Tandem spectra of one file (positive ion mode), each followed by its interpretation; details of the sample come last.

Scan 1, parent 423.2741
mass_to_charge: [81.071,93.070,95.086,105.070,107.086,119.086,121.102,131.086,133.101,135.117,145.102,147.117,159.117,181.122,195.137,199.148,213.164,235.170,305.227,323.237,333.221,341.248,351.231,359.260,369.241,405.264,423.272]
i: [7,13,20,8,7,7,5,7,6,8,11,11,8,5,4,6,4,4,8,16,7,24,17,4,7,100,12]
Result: Ion formula C24H39O6+; adduct and structure open. (p = 0.97). RT = 431 s.
Annotated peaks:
- 81.071 C6H9+
- 93.070 C7H9+
- 95.086 C7H11+
- 105.070 C8H9+
- 107.086 C8H11+
- 119.086 C9H11+
- 121.102 C9H13+
- 131.086 C10H11+
- 133.101 C10H13+
- 135.117 C10H15+
- 145.102 C11H13+
- 147.117 C11H15+
- 159.117 C12H15+
- 181.122 C11H17O2+
- 199.148 C15H19+
- 213.164 C16H21+
- 235.170 C15H23O2+
- 305.227 C23H29+
- 323.237 C23H31O+
- 333.221 C24H29O+
- 341.248 C23H33O2+
- 359.260 C23H35O3+
- 405.264 C24H37O5+
- 423.272 precursor

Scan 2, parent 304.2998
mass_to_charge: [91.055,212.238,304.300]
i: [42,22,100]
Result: Ion formula C21H38N+; adduct and structure open. (p = 1.00). RT = 434 s.
Annotated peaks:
- 91.055 C7H7+
- 212.238 C14H30N+
- 304.300 precursor

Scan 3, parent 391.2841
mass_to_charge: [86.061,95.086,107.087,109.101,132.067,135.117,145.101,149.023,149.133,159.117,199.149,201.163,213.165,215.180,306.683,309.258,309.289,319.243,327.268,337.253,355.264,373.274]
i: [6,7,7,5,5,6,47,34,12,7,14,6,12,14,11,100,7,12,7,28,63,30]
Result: Level 2: 12-Ketolithocholic acid | C24H38O4 | [M+H]+ | CC(CCC(=O)O)C1CCC2C3CCC4CC(O)CCC4(C)C3CC(=O)C12C. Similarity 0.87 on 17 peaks. RT = 450 s.
Annotated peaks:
- 95.086 C7H11+
- 107.087 C8H11+
- 109.101 C8H13+
- 145.101 C11H13+
- 149.023 C8H5O3+
- 149.133 C11H17+
- 159.117 C12H15+
- 199.149 C15H19+
- 213.165 C16H21+
- 215.180 C16H23+
- 309.258 C23H33+
- 319.243 C24H31+
- 327.268 C23H35O+
- 337.253 C24H33O+
- 355.264 C24H35O2+
- 373.274 C24H37O3+

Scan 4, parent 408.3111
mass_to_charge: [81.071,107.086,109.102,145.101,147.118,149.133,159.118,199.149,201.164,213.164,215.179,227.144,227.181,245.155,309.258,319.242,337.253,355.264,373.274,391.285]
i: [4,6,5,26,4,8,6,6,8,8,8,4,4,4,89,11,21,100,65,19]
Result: [M+NH4]+ of C24H38O4. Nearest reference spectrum 12-Ketolithocholic acid, OC(=O)CCC(C)C1CCC2C3CCC4CC(O)CCC4(C)C3CC(=O)C12C; the fit is partial, so an isomer is as likely. RT = 451 s.
Annotated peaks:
- 81.071 C6H9+
- 107.086 C8H11+
- 109.102 C8H13+
- 145.101 C11H13+
- 147.118 C11H15+
- 149.133 C11H17+
- 159.118 C12H15+
- 199.149 C15H19+
- 201.164 C15H21+
- 213.164 C16H21+
- 215.179 C16H23+
- 309.258 C23H33+
- 337.253 C24H33O+
- 355.264 C24H35O2+
- 373.274 C24H37O3+
- 391.285 C24H39O4+

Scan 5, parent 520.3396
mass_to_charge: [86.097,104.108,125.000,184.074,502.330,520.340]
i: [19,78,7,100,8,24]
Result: Level 3: LPC 18:2 | C26H50NO7P | [M+H]+. Double-bond position and branching are not determined. RT = 458 s.
Annotated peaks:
- 86.097 C5H12N+
- 104.108 C5H14NO+
- 125.000 C2H6O4P+
- 184.074 C5H15NO4P+
- 502.330 C26H49NO6P+
- 520.340 precursor

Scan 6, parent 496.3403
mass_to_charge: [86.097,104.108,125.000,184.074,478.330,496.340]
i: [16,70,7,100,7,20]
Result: lysophosphatidylcholine; LPC 16:0; C24H50NO7P; [M+H]+. RT = 464 s.
Annotated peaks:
- 86.097 C5H12N+
- 104.108 C5H14NO+
- 125.000 C2H6O4P+
- 184.074 C5H15NO4P+
- 478.330 C24H49NO6P+
- 496.340 precursor

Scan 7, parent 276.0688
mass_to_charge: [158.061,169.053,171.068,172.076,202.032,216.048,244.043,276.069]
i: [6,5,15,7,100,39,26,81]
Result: Ion formula C14H14NO3S+; adduct and structure open. (p = 0.99). RT = 464 s.
Annotated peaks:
- 158.061 C10H8NO+
- 171.068 C11H9NO+•
- 172.076 C11H10NO+
- 202.032 C11H8NOS+
- 216.048 C12H10NOS+
- 244.043 C13H10NO2S+
- 276.069 precursor

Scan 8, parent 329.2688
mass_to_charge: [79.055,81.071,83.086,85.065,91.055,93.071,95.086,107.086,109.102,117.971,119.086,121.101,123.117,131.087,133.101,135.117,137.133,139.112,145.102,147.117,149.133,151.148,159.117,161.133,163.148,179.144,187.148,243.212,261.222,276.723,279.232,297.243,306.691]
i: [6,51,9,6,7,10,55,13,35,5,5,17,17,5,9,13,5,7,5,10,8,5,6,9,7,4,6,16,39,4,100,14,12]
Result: Ion C19H37O4+, likely [M+H]+ of C19H36O4; structure open. (p = 0.87). RT = 471 s.
Annotated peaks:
- 79.055 C6H7+
- 81.071 C6H9+
- 83.086 C6H11+
- 85.065 C5H9O+
- 91.055 C7H7+
- 93.071 C7H9+
- 95.086 C7H11+
- 107.086 C8H11+
- 109.102 C8H13+
- 119.086 C9H11+
- 121.101 C9H13+
- 123.117 C9H15+
- 131.087 C10H11+
- 133.101 C10H13+
- 135.117 C10H15+
- 137.133 C10H17+
- 139.112 C9H15O+
- 145.102 C11H13+
- 147.117 C11H15+
- 149.133 C11H17+
- 151.148 C11H19+
- 159.117 C12H15+
- 161.133 C12H17+
- 163.148 C12H19+
- 179.144 C12H19O+
- 243.212 C18H27+
- 261.222 C18H29O+
- 279.232 C18H31O2+
- 297.243 C18H33O3+

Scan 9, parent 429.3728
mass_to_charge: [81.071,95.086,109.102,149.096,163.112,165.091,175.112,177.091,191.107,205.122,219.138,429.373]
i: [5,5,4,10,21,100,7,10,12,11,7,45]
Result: Ion formula C29H49O2+; adduct and structure open. Class: Prenol lipids. (p = 0.99). RT = 477 s.
Annotated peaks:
- 81.071 C6H9+
- 95.086 C7H11+
- 109.102 C8H13+
- 149.096 C10H13O+
- 163.112 C11H15O+
- 165.091 C10H13O2+
- 175.112 C12H15O+
- 177.091 C11H13O2+
- 191.107 C12H15O2+
- 205.122 C13H17O2+
- 219.138 C14H19O2+
- 429.373 precursor

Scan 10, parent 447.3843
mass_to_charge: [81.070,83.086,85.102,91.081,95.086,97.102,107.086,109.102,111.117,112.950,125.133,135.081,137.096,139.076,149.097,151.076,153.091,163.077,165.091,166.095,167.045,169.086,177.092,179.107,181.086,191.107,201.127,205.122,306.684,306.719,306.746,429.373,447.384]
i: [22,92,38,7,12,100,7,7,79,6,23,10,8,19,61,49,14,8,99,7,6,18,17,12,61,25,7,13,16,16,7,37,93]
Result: Ion formula C29H51O3+; adduct and structure open. Class: Prenol lipids. (p = 1.00). RT = 483 s.
Annotated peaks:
- 81.070 C6H9+
- 83.086 C6H11+
- 85.102 C6H13+
- 95.086 C7H11+
- 97.102 C7H13+
- 107.086 C8H11+
- 109.102 C8H13+
- 111.117 C8H15+
- 125.133 C9H17+
- 135.081 C9H11O+
- 137.096 C9H13O+
- 139.076 C8H11O2+
- 149.097 C10H13O+
- 151.076 C9H11O2+
- 153.091 C9H13O2+
- 163.077 C10H11O2+
- 165.091 C10H13O2+
- 169.086 C9H13O3+
- 177.092 C11H13O2+
- 179.107 C11H15O2+
- 181.086 C10H13O3+
- 191.107 C12H15O2+
- 205.122 C13H17O2+
- 429.373 C29H49O2+
- 447.384 precursor

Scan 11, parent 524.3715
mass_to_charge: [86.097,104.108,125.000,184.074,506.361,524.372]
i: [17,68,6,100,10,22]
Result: LPC 18:0, C26H54NO7P, [M+H]+; lysophosphatidylcholine by its class-specific fragments. RT = 485 s.
Annotated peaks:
- 86.097 C5H12N+
- 104.108 C5H14NO+
- 125.000 C2H6O4P+
- 184.074 C5H15NO4P+
- 506.361 C26H53NO6P+
- 524.372 precursor

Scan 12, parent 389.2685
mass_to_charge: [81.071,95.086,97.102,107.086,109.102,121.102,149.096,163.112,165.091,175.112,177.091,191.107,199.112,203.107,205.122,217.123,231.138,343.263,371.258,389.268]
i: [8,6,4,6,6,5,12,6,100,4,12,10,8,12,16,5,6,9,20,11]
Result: Ion formula C24H37O4+; adduct and structure open. Possibly formed in the source. (p = 1.00). RT = 488 s.
Annotated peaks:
- 81.071 C6H9+
- 95.086 C7H11+
- 97.102 C7H13+
- 107.086 C8H11+
- 109.102 C8H13+
- 121.102 C9H13+
- 149.096 C10H13O+
- 163.112 C11H15O+
- 165.091 C10H13O2+
- 175.112 C12H15O+
- 177.091 C11H13O2+
- 191.107 C12H15O2+
- 199.112 C14H15O+
- 203.107 C13H15O2+
- 205.122 C13H17O2+
- 217.123 C14H17O2+
- 231.138 C15H19O2+
- 343.263 C23H35O2+
- 371.258 C24H35O3+
- 389.268 precursor

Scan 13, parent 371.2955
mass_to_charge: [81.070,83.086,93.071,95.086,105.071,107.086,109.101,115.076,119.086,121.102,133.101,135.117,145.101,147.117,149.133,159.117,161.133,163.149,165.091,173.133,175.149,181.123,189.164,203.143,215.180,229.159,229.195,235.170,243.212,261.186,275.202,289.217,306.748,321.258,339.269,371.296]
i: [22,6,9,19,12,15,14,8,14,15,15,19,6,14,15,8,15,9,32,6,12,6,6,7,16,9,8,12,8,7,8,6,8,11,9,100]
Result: Ion formula C25H39O2+; adduct and structure open. Class: Steroids and steroid derivatives. (p = 1.00). RT = 489 s.
Annotated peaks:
- 81.070 C6H9+
- 83.086 C6H11+
- 93.071 C7H9+
- 95.086 C7H11+
- 105.071 C8H9+
- 107.086 C8H11+
- 109.101 C8H13+
- 115.076 C6H11O2+
- 119.086 C9H11+
- 121.102 C9H13+
- 133.101 C10H13+
- 135.117 C10H15+
- 145.101 C11H13+
- 147.117 C11H15+
- 149.133 C11H17+
- 159.117 C12H15+
- 161.133 C12H17+
- 163.149 C12H19+
- 165.091 C10H13O2+
- 173.133 C13H17+
- 175.149 C13H19+
- 181.123 C11H17O2+
- 189.164 C14H21+
- 203.143 C14H19O+
- 215.180 C16H23+
- 229.159 C16H21O+
- 229.195 C17H25+
- 235.170 C15H23O2+
- 243.212 C18H27+
- 261.186 C17H25O2+
- 275.202 C18H27O2+
- 289.217 C19H29O2+
- 321.258 C24H33+
- 339.269 C24H35O+
- 371.296 precursor

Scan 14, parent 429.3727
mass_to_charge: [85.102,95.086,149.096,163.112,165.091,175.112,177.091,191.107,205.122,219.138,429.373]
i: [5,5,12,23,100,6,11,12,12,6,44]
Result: Ion formula C29H49O2+; adduct and structure open. Class: Prenol lipids. (p = 0.98). RT = 498 s.
Annotated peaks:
- 85.102 C6H13+
- 95.086 C7H11+
- 149.096 C10H13O+
- 163.112 C11H15O+
- 165.091 C10H13O2+
- 175.112 C12H15O+
- 177.091 C11H13O2+
- 191.107 C12H15O2+
- 205.122 C13H17O2+
- 219.138 C14H19O2+
- 429.373 precursor

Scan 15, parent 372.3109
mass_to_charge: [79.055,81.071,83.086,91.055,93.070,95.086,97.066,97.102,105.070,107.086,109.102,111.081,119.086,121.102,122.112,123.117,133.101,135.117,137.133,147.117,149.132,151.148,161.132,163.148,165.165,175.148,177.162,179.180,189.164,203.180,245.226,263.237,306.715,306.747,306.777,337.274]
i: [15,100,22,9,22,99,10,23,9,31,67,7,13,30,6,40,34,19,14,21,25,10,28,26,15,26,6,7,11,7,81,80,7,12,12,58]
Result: C21H38O4, seen as [M+NH4]+: MG 18:2. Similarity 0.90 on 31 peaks. RT = 499 s.
Annotated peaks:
- 79.055 C6H7+
- 81.071 C6H9+
- 83.086 C6H11+
- 91.055 C7H7+
- 93.070 C7H9+
- 95.086 C7H11+
- 97.066 C6H9O+
- 97.102 C7H13+
- 105.070 C8H9+
- 107.086 C8H11+
- 109.102 C8H13+
- 111.081 C7H11O+
- 119.086 C9H11+
- 121.102 C9H13+
- 123.117 C9H15+
- 133.101 C10H13+
- 135.117 C10H15+
- 137.133 C10H17+
- 147.117 C11H15+
- 149.132 C11H17+
- 151.148 C11H19+
- 161.132 C12H17+
- 163.148 C12H19+
- 165.165 C12H21+
- 175.148 C13H19+
- 179.180 C13H23+
- 189.164 C14H21+
- 203.180 C15H23+
- 245.226 C18H29+
- 263.237 C18H31O+
- 337.274 C21H37O3+

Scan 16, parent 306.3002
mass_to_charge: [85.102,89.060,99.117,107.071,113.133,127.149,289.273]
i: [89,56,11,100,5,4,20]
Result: Ion C17H40NO3+, likely [M+NH4]+ of C17H36O3; structure open. Class: Organooxygen compounds. (p = 0.94). RT = 500 s.
Annotated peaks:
- 85.102 C6H13+
- 99.117 C7H15+
- 107.071 C4H11O3+
- 113.133 C8H17+
- 127.149 C9H19+
Chance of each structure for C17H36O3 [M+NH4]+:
- 2-(2-tridecoxyethoxy)ethanol, CCCCCCCCCCCCCOCCOCCO 0.16
- 2-[2-(11-methyldodecoxy)ethoxy]ethanol, CC(C)CCCCCCCCCCOCCOCCO 0.08
- CCC(C)CCCCCCCCCOCCOCCO (in silico) 0.03
- not listed 0.73

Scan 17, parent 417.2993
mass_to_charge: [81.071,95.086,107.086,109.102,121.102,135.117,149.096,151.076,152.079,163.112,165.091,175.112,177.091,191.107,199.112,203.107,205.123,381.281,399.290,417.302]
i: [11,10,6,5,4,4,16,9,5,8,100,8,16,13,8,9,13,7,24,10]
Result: Ion formula C26H41O4+; adduct and structure open. Class: Prenol lipids. (p = 1.00). RT = 504 s.
Annotated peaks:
- 81.071 C6H9+
- 95.086 C7H11+
- 107.086 C8H11+
- 109.102 C8H13+
- 121.102 C9H13+
- 135.117 C10H15+
- 149.096 C10H13O+
- 151.076 C9H11O2+
- 163.112 C11H15O+
- 165.091 C10H13O2+
- 175.112 C12H15O+
- 177.091 C11H13O2+
- 191.107 C12H15O2+
- 199.112 C14H15O+
- 203.107 C13H15O2+
- 205.123 C13H17O2+
- 381.281 C26H37O2+
- 399.290 C26H39O3+
- 417.302 precursor

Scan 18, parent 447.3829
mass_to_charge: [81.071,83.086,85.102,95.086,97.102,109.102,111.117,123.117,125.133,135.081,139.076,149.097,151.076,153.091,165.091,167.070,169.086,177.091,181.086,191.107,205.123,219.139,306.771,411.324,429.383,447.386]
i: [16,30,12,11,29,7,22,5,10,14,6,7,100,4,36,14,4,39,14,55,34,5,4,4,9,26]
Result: Ion formula probably C29H51O3+. Class: Prenol lipids. (p = 0.78). RT = 505 s.
Annotated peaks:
- 81.071 C6H9+
- 83.086 C6H11+
- 85.102 C6H13+
- 95.086 C7H11+
- 97.102 C7H13+
- 109.102 C8H13+
- 111.117 C8H15+
- 123.117 C9H15+
- 125.133 C9H17+
- 135.081 C9H11O+
- 139.076 C8H11O2+
- 149.097 C10H13O+
- 151.076 C9H11O2+
- 153.091 C9H13O2+
- 165.091 C10H13O2+
- 167.070 C9H11O3+
- 169.086 C9H13O3+
- 177.091 C11H13O2+
- 181.086 C10H13O3+
- 191.107 C12H15O2+
- 205.123 C13H17O2+
- 219.139 C14H19O2+
- 447.386 precursor

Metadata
Organism or sample type: Mus musculus
Acquired on: Q Exactive
Study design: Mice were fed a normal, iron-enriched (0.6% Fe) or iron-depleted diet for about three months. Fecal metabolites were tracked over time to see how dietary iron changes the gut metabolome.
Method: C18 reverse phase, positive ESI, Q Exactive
Health: healthy
Material: feces
Extract: methanol-water (4:1)
Title: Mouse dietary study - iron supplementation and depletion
